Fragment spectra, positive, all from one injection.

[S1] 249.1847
79.0549	35	C6H7+
81.0341	39	C5H5O+
81.0705	40	C6H9+
91.0548	41	C7H7+
93.0703	43	C7H9+
95.0498	24	C6H7O+
95.0862	25	C7H11+
99.0809	74	C6H11O+
105.0704	45	C8H9+
107.0859	30	C8H11+
117.0701	23	C9H9+
119.0859	44	C9H11+
133.1012	69	C10H13+
135.0806	56	C9H11O+
147.1169	41	C11H15+
151.1118	44	C10H15O+
165.1275	38	C11H17O+
189.1638	24	C14H21+
203.1801	29	C15H23+
231.1386	23
231.1740	34	C16H23O+
249.1855	100	C16H25O2+ (precursor)
-> The ion is C16H25O2+. It comes off at 6.2 min.

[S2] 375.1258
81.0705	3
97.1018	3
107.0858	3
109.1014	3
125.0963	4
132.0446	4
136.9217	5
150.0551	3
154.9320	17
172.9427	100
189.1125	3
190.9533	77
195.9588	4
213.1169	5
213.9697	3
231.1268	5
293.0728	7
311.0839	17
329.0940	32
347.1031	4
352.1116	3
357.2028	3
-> Unknown. It comes off at 6.3 min.

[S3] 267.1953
79.0549	32	C6H7+
81.0704	43	C6H9+
91.0548	52	C7H7+
93.0704	48	C7H9+
95.0860	29	C7H11+
97.0652	24	C6H9O+
99.0809	76	C6H11O+
105.0703	31	C8H9+
107.0859	28	C8H11+
119.0858	49	C9H11+
121.1013	25
133.1013	84	C10H13+
135.0806	32	C9H11O+
137.0960	29	C9H13O+
143.0706	40
147.1168	40	C11H15+
151.1118	100	C10H15O+
155.1066	51
165.1274	30
203.1794	62	C15H23+
231.1741	35	C16H23O+
249.1848	67	C16H25O2+
-> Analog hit: FA 18:2;O3 | [M+H-2H2O]+ | delta -26.0157 | -C2H2. Ion formula C16H27O3+. The scaffold is a hypothesis. It comes off at 6.3 min.

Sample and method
Source given for the study: environmental samples
Acquired on: Q Exactive
Preparation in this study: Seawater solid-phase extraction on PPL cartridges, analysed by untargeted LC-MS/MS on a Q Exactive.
Extract: PPL solid-phase extraction
Material: coastal sea water DOM
Study: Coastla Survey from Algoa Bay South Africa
